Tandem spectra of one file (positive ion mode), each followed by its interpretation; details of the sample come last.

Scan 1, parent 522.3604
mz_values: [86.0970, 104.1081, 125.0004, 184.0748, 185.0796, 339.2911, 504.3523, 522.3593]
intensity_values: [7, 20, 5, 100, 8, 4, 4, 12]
label: ["C5H12N+", "C5H14NO+", "C2H6O4P+", "C5H15NO4P+", null, null, "C26H51NO6P+", "C26H53NO7P+ precursor"]
ID: Ion formula C26H53NO7P+; adduct and structure open. Class: Glycerophospholipids. Eluted at 402 s.

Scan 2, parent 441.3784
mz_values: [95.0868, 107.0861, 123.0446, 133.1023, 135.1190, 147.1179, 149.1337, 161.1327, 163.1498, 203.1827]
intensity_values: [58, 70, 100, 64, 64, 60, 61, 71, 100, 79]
label: ["C7H11+", "C8H11+", null, "C10H13+", "C10H15+", "C11H15+", "C11H17+", "C12H17+", "C12H19+", "C15H23+"]
ID: Ion formula C30H49O2+; adduct and structure open. Class: Prenol lipids. Eluted at 433 s.

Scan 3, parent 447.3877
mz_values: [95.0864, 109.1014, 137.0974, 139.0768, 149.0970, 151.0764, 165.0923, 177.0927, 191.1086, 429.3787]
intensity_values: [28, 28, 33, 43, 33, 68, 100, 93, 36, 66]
label: ["C7H11+", "C8H13+", "C9H13O+", "C8H11O2+", "C10H13O+", "C9H11O2+", "C10H13O2+", "C11H13O2+", "C12H15O2+", "C29H49O2+"]
ID: Ion formula C29H51O3+; adduct and structure open. Eluted at 538 s.
Possible structures for C29H50O3 [M+H]+ (probability): CC1=C(C)C(=O)C2(CCC(C)CCCC(C)CCCC(C)CCCC(C)C)OC2(C)C1=O, p=0.10; Tocopherylquinone, CC1=C(C)C(=O)C(CCC(C)(O)CCCC(C)CCCC(C)CCCC(C)C)=C(C)C1=O, p=0.06; CC1=C(C)C2=C(CCC(C)(CCCC(C)CCCC(C)CCCC(C)C)O2)C(C)(O)C1=O, p=0.05; CC1=C(C)C(C)(O)C(=O)C2=C1OC(C)(CCCC(C)CCCC(C)CCCC(C)C)CC2, p=0.04; not listed, p=0.75

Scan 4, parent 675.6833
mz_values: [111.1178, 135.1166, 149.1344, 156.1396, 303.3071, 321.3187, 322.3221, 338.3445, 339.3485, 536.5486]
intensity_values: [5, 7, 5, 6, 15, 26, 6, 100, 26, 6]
label: ["C8H15+", "C10H15+", "C11H17+", "C9H18NO+", "C22H39+", "C22H41O+", null, "C22H44NO+", null, "C35H70NO2+"]
ID: Ion formula C44H87N2O2+; adduct and structure open. Eluted at 547 s.

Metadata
Organism: Ceratotherium simum simum
Acquired on: maXis
Preparation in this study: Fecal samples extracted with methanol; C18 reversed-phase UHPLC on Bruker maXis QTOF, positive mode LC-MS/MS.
Sample: extract: methanol; material: feces; method: C18 UHPLC, Bruker maXis QTOF, positive mode
Dataset: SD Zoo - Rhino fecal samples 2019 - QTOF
Keywords: rhino, transition, fecal metabolome
